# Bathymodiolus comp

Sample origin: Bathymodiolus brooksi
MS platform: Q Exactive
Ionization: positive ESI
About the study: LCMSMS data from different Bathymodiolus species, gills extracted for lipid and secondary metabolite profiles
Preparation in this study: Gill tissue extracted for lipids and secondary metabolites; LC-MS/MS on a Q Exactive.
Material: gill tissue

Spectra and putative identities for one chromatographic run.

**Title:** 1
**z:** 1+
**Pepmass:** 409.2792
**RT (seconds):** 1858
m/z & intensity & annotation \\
57.0706 & 0.06 & C4H9+ \\
59.0499 & 0.18 & C3H7O+ \\
71.0862 & 0.05 & C5H11+ \\
89.0602 & 0.15 & C4H9O2+ \\
101.0601 & 1.00 & C5H9O2+ \\
133.0862 & 0.06 & C6H13O3+ \\
170.9630 & 0.08 &  \\
Interpretation: Ion C20H41O8+, likely [M+H]+ of C20H40O8; structure open. Likely class: Carboxylic acids and derivatives. (p = 0.95)

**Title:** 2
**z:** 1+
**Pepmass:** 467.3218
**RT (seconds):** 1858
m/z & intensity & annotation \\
59.0499 & 0.19 & C3H7O+ \\
89.0602 & 0.10 & C4H9O2+ \\
101.0601 & 1.00 & C5H9O2+ \\
327.2903 & 0.04 & C20H39O3+ loss of C3H8O6 \\
Interpretation: Ion C23H47O9+, likely [M+H]+ of C23H46O9; structure open. (p = 0.97).
Candidates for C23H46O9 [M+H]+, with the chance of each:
- CC(=O)OC(C)COC(C)COC(C)COC(C)COC(C)COC(C)COC(C)CO (in silico), p=10%
- CC(=O)OCC(C)OCC(C)OCC(C)OCC(C)OCC(C)OCC(C)OCC(C)O (in silico), p=4%
- not listed, p=86%

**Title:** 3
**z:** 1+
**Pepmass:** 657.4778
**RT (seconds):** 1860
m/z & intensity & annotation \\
57.0342 & 0.09 & C3H5O+ \\
59.0500 & 1.00 & C3H7O+ \\
89.0602 & 0.10 & C4H9O2+ (piece *COC(C)CO) \\
101.0602 & 0.18 & C5H9O2+ \\
117.0914 & 0.19 & C6H13O2+ \\
268.2631 & 0.24 &  \\
329.3149 & 0.07 &  \\
Interpretation: [M+H]+ of C33H68O12: PPG (11), CC(O)COC(C)COC(C)COC(C)COC(C)COC(C)COC(C)COC(C)COC(C)COC(C)COC(C)CO. Likely class: Organooxygen compounds. (p = 0.91).
Candidates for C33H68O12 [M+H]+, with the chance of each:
- PPG (11), CC(O)COC(C)COC(C)COC(C)COC(C)COC(C)COC(C)COC(C)COC(C)COC(C)COC(C)CO, p=91%
- not listed, p=9%

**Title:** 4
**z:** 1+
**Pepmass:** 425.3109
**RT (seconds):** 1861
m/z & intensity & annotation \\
57.0343 & 0.08 & C3H5O+ \\
59.0499 & 1.00 & C3H7O+ \\
89.0602 & 0.07 & C4H9O2+ (piece *COC(C)CO) \\
101.0601 & 0.15 &  \\
117.0913 & 0.21 & C6H13O2+ \\
Interpretation: Level 2: PPG (7) | C21H44O8 | [M+H]+ | C(OC(C)CO)C(C)OCC(C)OCC(C)OCC(C)OCC(C)OCC(C)O

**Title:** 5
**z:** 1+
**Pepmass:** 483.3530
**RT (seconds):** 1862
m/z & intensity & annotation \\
57.0343 & 0.08 & C3H5O+ \\
59.0500 & 1.00 & C3H7O+ \\
89.0602 & 0.07 &  \\
101.0600 & 0.19 &  \\
117.0913 & 0.23 & C6H13O2+ \\
133.0860 & 0.04 &  \\
Interpretation: [M+H]+, C24H50O9, C(C)(COC(C)COC(C)COC(C)COC(C)COC(C)COC(C)CO)OCC(C)O, PPG (8) [level 2]

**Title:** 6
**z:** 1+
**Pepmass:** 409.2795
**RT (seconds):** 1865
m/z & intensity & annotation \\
57.0707 & 0.05 & C4H9+ \\
59.0499 & 0.14 & C3H7O+ \\
71.0863 & 0.04 & C5H11+ \\
89.0603 & 0.17 & C4H9O2+ \\
101.0601 & 1.00 & C5H9O2+ \\
133.0858 & 0.05 & C6H13O3+ \\
170.9631 & 0.07 &  \\
Interpretation: Ion C20H41O8+, likely [M+H]+ of C20H40O8; structure open. Likely class: Carboxylic acids and derivatives. (p = 0.95)

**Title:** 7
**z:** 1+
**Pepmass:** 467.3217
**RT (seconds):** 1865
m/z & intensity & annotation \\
57.0707 & 0.04 & C4H9+ \\
59.0500 & 0.16 & C3H7O+ \\
89.0603 & 0.09 & C4H9O2+ \\
101.0601 & 1.00 & C5H9O2+ \\
133.0862 & 0.05 & C6H13O3+ \\
327.2906 & 0.05 & C20H39O3+ loss of C3H8O6 \\
Interpretation: Ion C23H47O9+, likely [M+H]+ of C23H46O9; structure open. (p = 0.97).
Candidates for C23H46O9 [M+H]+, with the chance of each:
- CC(=O)OC(C)COC(C)COC(C)COC(C)COC(C)COC(C)COC(C)CO (in silico), p=10%
- CC(=O)OCC(C)OCC(C)OCC(C)OCC(C)OCC(C)OCC(C)OCC(C)O (in silico), p=4%
- not listed, p=86%

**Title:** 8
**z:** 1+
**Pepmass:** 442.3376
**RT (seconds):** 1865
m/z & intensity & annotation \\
57.0344 & 0.09 & C3H5O+ \\
59.0500 & 1.00 & C3H7O+ \\
90.9772 & 0.05 &  \\
115.0757 & 0.04 & C6H11O2+ \\
117.0913 & 0.36 & C6H13O2+ \\
175.1330 & 0.07 & C9H19O3+ \\
Interpretation: PPG (7), CC(O)COC(C)COC(C)COC(C)COC(C)COC(C)COC(C)CO or a close isomer (C21H44O8, [M+NH4]+). Likely class: Organooxygen compounds. (p = 0.93).
Candidates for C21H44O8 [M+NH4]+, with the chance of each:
- PPG (7), CC(O)COC(C)COC(C)COC(C)COC(C)COC(C)COC(C)CO, p=34%
- CC(O)COCC(C)OCC(C)OCC(C)OCC(C)OCC(C)OCC(C)O, p=6%
- not listed, p=60%

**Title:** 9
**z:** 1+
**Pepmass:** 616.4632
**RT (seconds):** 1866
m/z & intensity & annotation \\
57.0343 & 0.12 & C3H5O+ \\
59.0499 & 1.00 & C3H7O+ \\
89.0602 & 0.14 & C4H9O2+ \\
115.0756 & 0.04 & C6H11O2+ \\
117.0914 & 0.29 & C6H13O2+ \\
133.0860 & 0.08 & C6H13O3+ \\
Interpretation: PPG (10), CC(O)COC(C)COC(C)COC(C)COC(C)COC(C)COC(C)COC(C)COC(C)COC(C)CO or a close isomer (C30H62O11, [M+NH4]+). Likely class: Organooxygen compounds. (p = 0.96).
Candidates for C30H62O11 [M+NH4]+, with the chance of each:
- PPG (10), CC(O)COC(C)COC(C)COC(C)COC(C)COC(C)COC(C)COC(C)COC(C)COC(C)CO, p=40%
- CC(O)COC(C)COC(C)COC(C)COC(C)COCC(C)OCC(C)OCC(C)OCC(C)OCC(C)O, p=6%
- not listed, p=54%

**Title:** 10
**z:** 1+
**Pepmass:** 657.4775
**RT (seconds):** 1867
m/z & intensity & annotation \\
57.0341 & 0.08 & C3H5O+ \\
59.0500 & 1.00 & C3H7O+ \\
87.0446 & 0.06 & C4H7O2+ \\
89.0601 & 0.10 & C4H9O2+ (piece *COC(C)CO) \\
101.0602 & 0.19 & C5H9O2+ \\
115.0757 & 0.09 & C6H11O2+ \\
117.0912 & 0.28 & C6H13O2+ \\
268.2633 & 0.20 &  \\
Interpretation: [M+H]+ of C33H68O12: PPG (11), CC(O)COC(C)COC(C)COC(C)COC(C)COC(C)COC(C)COC(C)COC(C)COC(C)COC(C)CO. Likely class: Organooxygen compounds. (p = 0.90).
Candidates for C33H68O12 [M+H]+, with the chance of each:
- PPG (11), CC(O)COC(C)COC(C)COC(C)COC(C)COC(C)COC(C)COC(C)COC(C)COC(C)COC(C)CO, p=90%
- not listed, p=10%

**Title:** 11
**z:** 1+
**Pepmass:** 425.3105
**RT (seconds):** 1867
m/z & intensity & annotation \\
57.0344 & 0.08 & C3H5O+ \\
59.0500 & 1.00 & C3H7O+ \\
89.0603 & 0.06 & C4H9O2+ (piece *COC(C)CO) \\
101.0601 & 0.14 &  \\
117.0912 & 0.20 & C6H13O2+ \\
Interpretation: [M+H]+, C21H44O8, CC(O)COC(C)COC(C)COC(C)COC(C)COC(C)COC(C)CO, PPG (7) [level 2]. Compound class: Organic oxygen compounds > Organooxygen compounds.

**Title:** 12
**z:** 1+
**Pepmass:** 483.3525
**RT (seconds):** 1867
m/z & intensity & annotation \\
57.0343 & 0.09 & C3H5O+ \\
59.0499 & 1.00 & C3H7O+ \\
89.0602 & 0.06 &  \\
101.0601 & 0.18 &  \\
117.0912 & 0.22 & C6H13O2+ \\
Interpretation: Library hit: PPG (8); C24H50O9; [M+H]+; CC(O)COC(C)COC(C)COC(C)COC(C)COC(C)COC(C)COC(C)CO. (Organic oxygen compounds > Organooxygen compounds)

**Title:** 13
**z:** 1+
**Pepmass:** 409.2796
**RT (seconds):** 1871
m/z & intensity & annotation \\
57.0706 & 0.05 & C4H9+ \\
59.0499 & 0.14 & C3H7O+ \\
89.0602 & 0.14 & C4H9O2+ \\
101.0601 & 1.00 & C5H9O2+ \\
133.0858 & 0.07 & C6H13O3+ \\
Interpretation: Ion C20H41O8+, likely [M+H]+ of C20H40O8; structure open. (p = 0.96)

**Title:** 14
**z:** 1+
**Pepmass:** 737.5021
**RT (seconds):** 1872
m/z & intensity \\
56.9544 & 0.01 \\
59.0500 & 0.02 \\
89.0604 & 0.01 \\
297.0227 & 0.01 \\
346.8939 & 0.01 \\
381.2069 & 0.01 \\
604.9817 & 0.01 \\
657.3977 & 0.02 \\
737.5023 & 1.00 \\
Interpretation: No annotation.

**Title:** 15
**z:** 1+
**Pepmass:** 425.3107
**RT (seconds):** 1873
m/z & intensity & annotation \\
57.0343 & 0.08 & C3H5O+ \\
59.0499 & 1.00 & C3H7O+ \\
89.0602 & 0.05 & C4H9O2+ (piece *COC(C)CO) \\
101.0601 & 0.15 &  \\
117.0913 & 0.21 & C6H13O2+ \\
Interpretation: Neutral formula C21H44O8 ([M+H]+); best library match PPG (7), SMILES CC(O)COC(C)COC(C)COC(C)COC(C)COC(C)COC(C)CO. Belongs to Organic oxygen compounds > Organooxygen compounds.

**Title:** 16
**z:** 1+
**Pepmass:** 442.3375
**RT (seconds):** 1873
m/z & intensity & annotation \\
57.0343 & 0.07 & C3H5O+ \\
59.0499 & 1.00 & C3H7O+ \\
115.0756 & 0.04 & C6H11O2+ \\
117.0913 & 0.34 & C6H13O2+ \\
175.1330 & 0.07 & C9H19O3+ \\
Interpretation: PPG (7), CC(O)COC(C)COC(C)COC(C)COC(C)COC(C)COC(C)CO or a close isomer (C21H44O8, [M+NH4]+). Likely class: Organooxygen compounds. (p = 0.93).
Candidates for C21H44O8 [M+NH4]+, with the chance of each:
- PPG (7), CC(O)COC(C)COC(C)COC(C)COC(C)COC(C)COC(C)CO, p=34%
- CC(O)COCC(C)OCC(C)OCC(C)OCC(C)OCC(C)OCC(C)O, p=6%
- not listed, p=60%

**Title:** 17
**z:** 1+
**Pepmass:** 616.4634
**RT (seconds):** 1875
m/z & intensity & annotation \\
57.0342 & 0.09 & C3H5O+ \\
59.0499 & 1.00 & C3H7O+ \\
89.0602 & 0.12 & C4H9O2+ \\
117.0913 & 0.31 & C6H13O2+ \\
Interpretation: PPG (10), CC(O)COC(C)COC(C)COC(C)COC(C)COC(C)COC(C)COC(C)COC(C)COC(C)CO or a close isomer (C30H62O11, [M+NH4]+). Likely class: Organooxygen compounds. (p = 0.95).
Candidates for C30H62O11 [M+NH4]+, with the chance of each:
- PPG (10), CC(O)COC(C)COC(C)COC(C)COC(C)COC(C)COC(C)COC(C)COC(C)COC(C)CO, p=30%
- not listed, p=70%

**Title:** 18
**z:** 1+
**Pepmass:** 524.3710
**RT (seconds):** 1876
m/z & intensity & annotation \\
57.0706 & 0.06 & C4H9+ \\
59.0500 & 0.07 & C3H7O+ \\
71.0862 & 0.05 & C5H11+ \\
86.0970 & 0.08 & C5H12N+ \\
89.0602 & 0.14 &  \\
101.0601 & 0.20 & C5H9O2+ \\
104.1073 & 0.70 & C5H14NO+ \\
133.0860 & 0.04 &  \\
184.0733 & 1.00 & C5H15NO4P+ \\
506.3615 & 0.05 & C26H53NO6P+ loss of H2O \\
Interpretation: Level 3: LPC 18:0 | C26H54NO7P | [M+H]+.

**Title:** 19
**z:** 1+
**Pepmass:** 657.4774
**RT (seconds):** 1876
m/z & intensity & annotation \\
57.0342 & 0.09 & C3H5O+ \\
59.0499 & 1.00 & C3H7O+ \\
89.0602 & 0.10 & C4H9O2+ (piece *COC(C)CO) \\
101.0602 & 0.20 & C5H9O2+ \\
117.0913 & 0.19 & C6H13O2+ \\
268.2634 & 0.27 &  \\
Interpretation: [M+H]+ of C33H68O12: PPG (11), CC(O)COC(C)COC(C)COC(C)COC(C)COC(C)COC(C)COC(C)COC(C)COC(C)COC(C)CO. Likely class: Organooxygen compounds. (p = 0.90).
Candidates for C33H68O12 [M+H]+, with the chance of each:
- PPG (11), CC(O)COC(C)COC(C)COC(C)COC(C)COC(C)COC(C)COC(C)COC(C)COC(C)COC(C)CO, p=90%
- not listed, p=10%

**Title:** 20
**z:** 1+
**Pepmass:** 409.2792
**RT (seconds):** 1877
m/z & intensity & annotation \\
57.0706 & 0.05 & C4H9+ \\
59.0500 & 0.14 & C3H7O+ \\
89.0602 & 0.13 & C4H9O2+ \\
101.0602 & 1.00 & C5H9O2+ \\
133.0859 & 0.05 & C6H13O3+ \\
Interpretation: Ion C20H41O8+, likely [M+H]+ of C20H40O8; structure open. Likely class: Carboxylic acids and derivatives. (p = 0.96)

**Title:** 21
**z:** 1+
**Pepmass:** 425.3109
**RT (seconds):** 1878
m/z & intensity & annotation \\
57.0343 & 0.08 & C3H5O+ \\
59.0499 & 1.00 & C3H7O+ \\
101.0601 & 0.16 &  \\
117.0913 & 0.21 & C6H13O2+ \\
Interpretation: [M+H]+, C21H44O8, CC(O)COC(C)COC(C)COC(C)COC(C)COC(C)COC(C)CO, PPG (7) [level 2]

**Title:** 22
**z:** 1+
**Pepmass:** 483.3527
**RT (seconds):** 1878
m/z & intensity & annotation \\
57.0343 & 0.08 & C3H5O+ \\
59.0500 & 1.00 & C3H7O+ \\
89.0602 & 0.08 & C4H9O2+ \\
101.0601 & 0.19 & C5H9O2+ \\
104.1073 & 0.05 &  \\
117.0912 & 0.20 & C6H13O2+ \\
133.0861 & 0.05 & C6H13O3+ \\
Interpretation: PPG (8), CC(O)COC(C)COC(C)COC(C)COC(C)COC(C)COC(C)COC(C)CO or a close isomer (C24H50O9, [M+H]+). Likely class: Organooxygen compounds. (p = 0.95).
Candidates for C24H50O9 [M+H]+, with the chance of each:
- PPG (8), CC(O)COC(C)COC(C)COC(C)COC(C)COC(C)COC(C)COC(C)CO, p=44%
- not listed, p=56%

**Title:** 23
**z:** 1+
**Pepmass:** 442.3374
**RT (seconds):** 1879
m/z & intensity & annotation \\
57.0343 & 0.07 & C3H5O+ \\
59.0499 & 1.00 & C3H7O+ \\
90.9773 & 0.06 &  \\
117.0913 & 0.34 & C6H13O2+ \\
175.1329 & 0.07 & C9H19O3+ \\
Interpretation: PPG (7), CC(O)COC(C)COC(C)COC(C)COC(C)COC(C)COC(C)CO or a close isomer (C21H44O8, [M+NH4]+). Likely class: Organooxygen compounds. (p = 0.93).
Candidates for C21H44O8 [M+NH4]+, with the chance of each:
- PPG (7), CC(O)COC(C)COC(C)COC(C)COC(C)COC(C)COC(C)CO, p=34%
- CC(O)COCC(C)OCC(C)OCC(C)OCC(C)OCC(C)OCC(C)O, p=6%
- not listed, p=60%

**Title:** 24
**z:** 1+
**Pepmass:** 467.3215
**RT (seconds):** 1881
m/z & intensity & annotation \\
59.0500 & 0.18 & C3H7O+ \\
89.0602 & 0.13 & C4H9O2+ \\
101.0601 & 1.00 & C5H9O2+ \\
327.2896 & 0.05 & C20H39O3+ loss of C3H8O6 \\
Interpretation: Ion C23H47O9+, likely [M+H]+ of C23H46O9; structure open. (p = 0.97).
Candidates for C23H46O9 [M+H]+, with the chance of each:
- CC(=O)OC(C)COC(C)COC(C)COC(C)COC(C)COC(C)COC(C)CO (in silico), p=10%
- CC(=O)OCC(C)OCC(C)OCC(C)OCC(C)OCC(C)OCC(C)OCC(C)O (in silico), p=4%
- not listed, p=86%

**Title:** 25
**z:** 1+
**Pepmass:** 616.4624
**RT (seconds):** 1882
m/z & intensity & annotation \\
57.0343 & 0.10 & C3H5O+ \\
59.0500 & 1.00 & C3H7O+ \\
87.0445 & 0.06 & C4H7O2+ \\
89.0601 & 0.09 & C4H9O2+ \\
115.0757 & 0.06 & C6H11O2+ \\
117.0913 & 0.25 & C6H13O2+ \\
Interpretation: PPG (10), CC(O)COC(C)COC(C)COC(C)COC(C)COC(C)COC(C)COC(C)COC(C)COC(C)CO or a close isomer (C30H62O11, [M+NH4]+). (p = 0.97).
Candidates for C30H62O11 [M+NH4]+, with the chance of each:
- PPG (10), CC(O)COC(C)COC(C)COC(C)COC(C)COC(C)COC(C)COC(C)COC(C)COC(C)CO, p=40%
- CC(O)COC(C)COC(C)COC(C)COC(C)COCC(C)OCC(C)OCC(C)OCC(C)OCC(C)O, p=6%
- not listed, p=54%
